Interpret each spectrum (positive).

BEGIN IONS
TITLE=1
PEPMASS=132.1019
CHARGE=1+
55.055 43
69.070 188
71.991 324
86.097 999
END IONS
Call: Likely formula C6H13NO2 ([M+H]+, ion C6H14NO2+). Class: Carboxylic acids and derivatives. Estimated probability 0.97. It comes off at 5.4 min.
Assigned peaks: 55.055: C4H7+ (loss of C2H7NO2); 69.070: C5H9+ (loss of CH5NO2); 86.097: C5H12N+ (loss of CH2O2)
Possible structures for C6H13NO2 [M+H]+ (probability): Leucine, CC(C)CC(N)C(=O)O (25%); Isoleucine, CCC(C)C(N)C(=O)O (8%); none of these (67%)

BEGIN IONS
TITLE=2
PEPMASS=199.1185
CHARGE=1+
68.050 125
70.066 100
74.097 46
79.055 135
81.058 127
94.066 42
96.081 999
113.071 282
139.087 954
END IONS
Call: Likely formula C8H14N4O2 ([M+H]+, ion C8H15N4O2+). Estimated probability 0.96. It comes off at 5.5 min.
Assigned peaks: 68.050: C4H6N+; 70.066: C4H8N+; 74.097: C4H12N+; 79.055: C6H7+; 94.066: C6H8N+; 96.081: C6H10N+; 113.071: C5H9N2O+ (loss of C3H6N2O); 139.087: C7H11N2O+ (loss of CH4N2O)

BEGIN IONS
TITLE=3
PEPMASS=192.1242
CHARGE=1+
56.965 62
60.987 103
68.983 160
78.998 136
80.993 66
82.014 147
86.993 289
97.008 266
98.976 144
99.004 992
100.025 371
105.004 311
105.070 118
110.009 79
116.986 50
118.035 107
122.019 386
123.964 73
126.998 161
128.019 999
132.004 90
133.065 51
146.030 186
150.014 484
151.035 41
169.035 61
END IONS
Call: Unassigned. It comes off at 5.7 min.

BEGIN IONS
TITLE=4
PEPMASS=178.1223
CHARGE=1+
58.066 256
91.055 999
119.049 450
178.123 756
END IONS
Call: Composition C11H16NO+; not identified further. Estimated probability 1.00. It comes off at 5.7 min.
Assigned peaks: 58.066: C3H8N+; 91.055: C7H7+ (loss of C4H9NO); 119.049: C8H7O+ (loss of C3H9N); 178.123: C11H16NO+ precursor
Possible structures for C11H16NO [M]+ (probability): trimethyl-(2-oxo-1-phenylethyl)azanium, C[N+](C)(C)C(C=O)c1ccccc1 (9%); (4-formylphenyl)methyl-trimethylazanium, C[N+](C)(C)Cc1ccc(C=O)cc1 (9%); trimethyl(phenacyl)azanium, C[N+](C)(C)CC(=O)c1ccccc1 (7%); none of these (75%)

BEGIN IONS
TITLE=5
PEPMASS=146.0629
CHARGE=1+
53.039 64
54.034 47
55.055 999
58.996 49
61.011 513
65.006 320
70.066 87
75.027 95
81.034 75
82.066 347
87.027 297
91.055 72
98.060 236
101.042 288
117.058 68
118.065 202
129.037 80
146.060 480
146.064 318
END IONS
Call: Composition C6H12NOS+; not identified further. Estimated probability 1.00. It comes off at 5.7 min.
Assigned peaks: 53.039: C4H5+ (loss of C2H7NOS); 54.034: C3H4N+ (loss of C3H8OS); 55.055: C4H7+ (loss of C2H5NOS); 58.996: C2H3S+ (loss of C4H9NO); 61.011: C2H5S+ (loss of C4H7NO); 65.006: CH5OS+ (loss of C5H7N); 70.066: C4H8N+ (loss of C2H4OS); 75.027: C3H7S+ (loss of C3H5NO); 81.034: C5H5O+ (loss of CH7NS); 82.066: C5H8N+ (loss of CH4OS); 87.027: C4H7S+ (loss of C2H5NO); 98.060: C5H8NO+ (loss of CH4S); 101.042: C5H9S+ (loss of CH3NO); 129.037: C6H9OS+ (loss of NH3); 146.064: C6H12NOS+ precursor

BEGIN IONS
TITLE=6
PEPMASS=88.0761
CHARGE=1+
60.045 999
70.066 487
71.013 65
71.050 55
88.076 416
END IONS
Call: Likely formula C4H9NO ([M+H]+, ion C4H10NO+). Estimated probability 0.91. It comes off at 5.7 min.
Assigned peaks: 60.045: C2H6NO+ (loss of C2H4); 70.066: C4H8N+ (loss of H2O); 71.050: C4H7O+ (loss of NH3); 88.076: C4H10NO+ precursor
Possible structures for C4H9NO [M+H]+ (probability): N-ethylacetamide, CCNC(C)=O (41%); 3-methylazetidin-2-ol, CC1CNC1O (6%); 1-methylazetidin-2-ol, CN1CCC1O (6%); 2-methylazetidin-2-ol, CC1(O)CCN1 (4%); none of these (43%)

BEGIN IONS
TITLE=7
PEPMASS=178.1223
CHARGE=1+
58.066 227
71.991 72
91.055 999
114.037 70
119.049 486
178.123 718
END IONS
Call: Composition C11H16NO+; not identified further. Estimated probability 1.00. It comes off at 5.9 min.
Assigned peaks: 58.066: C3H8N+; 91.055: C7H7+ (loss of C4H9NO); 119.049: C8H7O+ (loss of C3H9N); 178.123: C11H16NO+ precursor
Possible structures for C11H16NO [M]+ (probability): trimethyl-(2-oxo-1-phenylethyl)azanium, C[N+](C)(C)C(C=O)c1ccccc1 (9%); (4-formylphenyl)methyl-trimethylazanium, C[N+](C)(C)Cc1ccc(C=O)cc1 (9%); trimethyl(phenacyl)azanium, C[N+](C)(C)CC(=O)c1ccccc1 (7%); none of these (75%)

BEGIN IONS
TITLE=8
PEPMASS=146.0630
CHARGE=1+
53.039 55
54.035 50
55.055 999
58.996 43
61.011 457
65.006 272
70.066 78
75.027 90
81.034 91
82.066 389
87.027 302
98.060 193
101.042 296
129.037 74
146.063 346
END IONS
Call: Composition C6H12NOS+; not identified further. Estimated probability 1.00. It comes off at 5.9 min.
Assigned peaks: 53.039: C4H5+ (loss of C2H7NOS); 54.035: C3H4N+ (loss of C3H8OS); 55.055: C4H7+ (loss of C2H5NOS); 58.996: C2H3S+ (loss of C4H9NO); 61.011: C2H5S+ (loss of C4H7NO); 65.006: CH5OS+ (loss of C5H7N); 70.066: C4H8N+ (loss of C2H4OS); 75.027: C3H7S+ (loss of C3H5NO); 81.034: C5H5O+ (loss of CH7NS); 82.066: C5H8N+ (loss of CH4OS); 87.027: C4H7S+ (loss of C2H5NO); 98.060: C5H8NO+ (loss of CH4S); 101.042: C5H9S+ (loss of CH3NO); 129.037: C6H9OS+ (loss of NH3); 146.063: C6H12NOS+ precursor

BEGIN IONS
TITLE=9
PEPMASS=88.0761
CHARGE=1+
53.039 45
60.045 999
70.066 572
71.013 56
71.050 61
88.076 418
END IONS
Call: Likely formula C4H9NO ([M+H]+, ion C4H10NO+). Estimated probability 0.91. It comes off at 5.9 min.
Assigned peaks: 53.039: C4H5+ (loss of H2O + NH3); 60.045: C2H6NO+ (loss of C2H4); 70.066: C4H8N+ (loss of H2O); 71.050: C4H7O+ (loss of NH3); 88.076: C4H10NO+ precursor
Possible structures for C4H9NO [M+H]+ (probability): N-ethylacetamide, CCNC(C)=O (41%); 3-methylazetidin-2-ol, CC1CNC1O (6%); 1-methylazetidin-2-ol, CN1CCC1O (6%); 2-methylazetidin-2-ol, CC1(O)CCN1 (4%); none of these (43%)

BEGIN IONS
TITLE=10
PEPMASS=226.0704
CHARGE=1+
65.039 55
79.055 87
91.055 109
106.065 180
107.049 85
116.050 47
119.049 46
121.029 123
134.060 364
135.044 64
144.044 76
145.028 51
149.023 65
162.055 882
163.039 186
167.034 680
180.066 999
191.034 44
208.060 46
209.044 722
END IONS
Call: Level 3: related to the [M+H]+ ion of dopa, NC(Cc1ccc(O)c(O)c1)C(=O)O, with +CO (+27.9949 Da). 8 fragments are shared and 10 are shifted. That gives C10H11NO5 ([M+H]+). The link is tentative. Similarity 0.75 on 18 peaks. It comes off at 6.0 min.
Assigned peaks: 65.039: C5H5+; 79.055: C6H7+; 91.055: C7H7+; 106.065: C7H8N+; 107.049: C7H7O+; 119.049: C8H7O+; 121.029: C7H5O2+; 134.060: C8H8NO+ (loss of C2H4O4); 135.044: C8H7O2+ (loss of C2H5NO3); 145.028: C9H5O2+ (loss of CH7NO3); 162.055: C9H8NO2+ (loss of CH2O2 + H2O); 163.039: C9H7O3+ (loss of CH5NO2); 167.034: C8H7O4+ (loss of C2H5NO); 180.066: C9H10NO3+ (loss of CH2O2); 191.034: C10H7O4+ (loss of H2O + NH3); 209.044: C10H9O5+ (loss of NH3)

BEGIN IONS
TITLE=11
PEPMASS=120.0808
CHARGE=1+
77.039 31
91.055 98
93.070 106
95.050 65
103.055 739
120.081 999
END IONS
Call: Composition C8H10N+; not identified further. Estimated probability 1.00. It comes off at 6.0 min.
Assigned peaks: 77.039: C6H5+ (loss of C2H5N); 91.055: C7H7+ (loss of CH3N); 93.070: C7H9+ (loss of HCN); 103.055: C8H7+ (loss of NH3); 120.081: C8H10N+ precursor

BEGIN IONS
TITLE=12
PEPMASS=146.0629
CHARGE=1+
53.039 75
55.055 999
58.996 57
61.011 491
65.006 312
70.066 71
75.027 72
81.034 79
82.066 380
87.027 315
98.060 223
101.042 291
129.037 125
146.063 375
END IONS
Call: Composition C6H12NOS+; not identified further. Estimated probability 1.00. It comes off at 6.1 min.
Assigned peaks: 53.039: C4H5+ (loss of C2H7NOS); 55.055: C4H7+ (loss of C2H5NOS); 58.996: C2H3S+ (loss of C4H9NO); 61.011: C2H5S+ (loss of C4H7NO); 65.006: CH5OS+ (loss of C5H7N); 70.066: C4H8N+ (loss of C2H4OS); 75.027: C3H7S+ (loss of C3H5NO); 81.034: C5H5O+ (loss of CH7NS); 82.066: C5H8N+ (loss of CH4OS); 87.027: C4H7S+ (loss of C2H5NO); 98.060: C5H8NO+ (loss of CH4S); 101.042: C5H9S+ (loss of CH3NO); 129.037: C6H9OS+ (loss of NH3); 146.063: C6H12NOS+ precursor

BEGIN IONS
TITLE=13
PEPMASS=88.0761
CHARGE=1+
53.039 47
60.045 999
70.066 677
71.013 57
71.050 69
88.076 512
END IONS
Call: Likely formula C4H9NO ([M+H]+, ion C4H10NO+). Estimated probability 0.91. It comes off at 6.1 min.
Assigned peaks: 53.039: C4H5+ (loss of H2O + NH3); 60.045: C2H6NO+ (loss of C2H4); 70.066: C4H8N+ (loss of H2O); 71.050: C4H7O+ (loss of NH3); 88.076: C4H10NO+ precursor
Possible structures for C4H9NO [M+H]+ (probability): N-ethylacetamide, CCNC(C)=O (41%); 3-methylazetidin-2-ol, CC1CNC1O (6%); 1-methylazetidin-2-ol, CN1CCC1O (6%); 2-methylazetidin-2-ol, CC1(O)CCN1 (4%); none of these (43%)

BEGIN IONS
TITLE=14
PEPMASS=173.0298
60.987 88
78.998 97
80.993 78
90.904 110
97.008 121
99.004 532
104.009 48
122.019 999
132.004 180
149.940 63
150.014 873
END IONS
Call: No annotation. It comes off at 6.2 min.

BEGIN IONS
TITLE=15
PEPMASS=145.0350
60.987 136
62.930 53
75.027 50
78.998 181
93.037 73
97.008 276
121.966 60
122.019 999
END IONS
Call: Not annotated. It comes off at 6.3 min.

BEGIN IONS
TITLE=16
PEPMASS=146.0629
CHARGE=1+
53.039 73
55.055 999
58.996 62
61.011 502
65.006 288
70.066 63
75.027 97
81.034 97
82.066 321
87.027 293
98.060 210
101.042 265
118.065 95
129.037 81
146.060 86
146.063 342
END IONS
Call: Composition C6H12NOS+; not identified further. Estimated probability 1.00. It comes off at 6.3 min.
Assigned peaks: 53.039: C4H5+ (loss of C2H7NOS); 55.055: C4H7+ (loss of C2H5NOS); 58.996: C2H3S+ (loss of C4H9NO); 61.011: C2H5S+ (loss of C4H7NO); 65.006: CH5OS+ (loss of C5H7N); 70.066: C4H8N+ (loss of C2H4OS); 75.027: C3H7S+ (loss of C3H5NO); 81.034: C5H5O+ (loss of CH7NS); 82.066: C5H8N+ (loss of CH4OS); 87.027: C4H7S+ (loss of C2H5NO); 98.060: C5H8NO+ (loss of CH4S); 101.042: C5H9S+ (loss of CH3NO); 129.037: C6H9OS+ (loss of NH3); 146.063: C6H12NOS+ precursor

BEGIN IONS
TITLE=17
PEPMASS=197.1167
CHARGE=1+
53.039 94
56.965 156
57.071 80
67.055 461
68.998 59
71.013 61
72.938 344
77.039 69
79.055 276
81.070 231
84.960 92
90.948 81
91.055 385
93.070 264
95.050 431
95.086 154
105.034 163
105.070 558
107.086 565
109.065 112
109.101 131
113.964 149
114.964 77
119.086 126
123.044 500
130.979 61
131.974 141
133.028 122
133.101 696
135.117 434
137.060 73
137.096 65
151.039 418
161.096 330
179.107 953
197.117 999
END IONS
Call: Tentative: Loliolide (C11H16O3, [M+H]+), CC1(C)CC(O)CC2(C)OC(=O)C=C12, or a close isomer. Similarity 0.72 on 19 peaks. It comes off at 6.3 min.
Assigned peaks: 79.055: C6H7+; 81.070: C6H9+; 91.055: C7H7+; 93.070: C7H9+; 95.050: C6H7O+; 95.086: C7H11+; 105.070: C8H9+ (loss of C3H8O3); 107.086: C8H11+ (loss of C3H6O3); 109.065: C7H9O+ (loss of C4H8O2); 109.101: C8H13+ (loss of C3H4O3); 119.086: C9H11+ (loss of C2H6O3); 123.044: C7H7O2+ (loss of C4H10O); 133.101: C10H13+ (loss of CH2O2 + H2O); 135.117: C10H15+ (loss of CH2O3); 137.060: C8H9O2+ (loss of C3H8O); 137.096: C9H13O+ (loss of C2H4O2); 161.096: C11H13O+ (loss of 2 H2O); 179.107: C11H15O2+ (loss of H2O); 197.117: C11H17O3+ precursor

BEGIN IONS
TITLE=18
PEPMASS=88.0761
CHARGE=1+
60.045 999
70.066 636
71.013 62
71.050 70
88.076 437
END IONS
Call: Likely formula C4H9NO ([M+H]+, ion C4H10NO+). Estimated probability 0.91. It comes off at 6.3 min.
Assigned peaks: 60.045: C2H6NO+ (loss of C2H4); 70.066: C4H8N+ (loss of H2O); 71.050: C4H7O+ (loss of NH3); 88.076: C4H10NO+ precursor
Possible structures for C4H9NO [M+H]+ (probability): N-ethylacetamide, CCNC(C)=O (41%); 3-methylazetidin-2-ol, CC1CNC1O (6%); 1-methylazetidin-2-ol, CN1CCC1O (6%); 2-methylazetidin-2-ol, CC1(O)CCN1 (4%); none of these (43%)

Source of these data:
Organism: Arabidopsis thaliana
Acquired on: Q Exactive
Run details: extract: methanol-water (1:1); treatment: wounding; method: C18 reverse phase, positive ESI, Q Exactive; genotype: sulfotransferase 2a mutant; setting: ambient light; time: 1 h after wounding; material: leaves
Project: Athaliana WT mutant 0-6h positive mode
Repository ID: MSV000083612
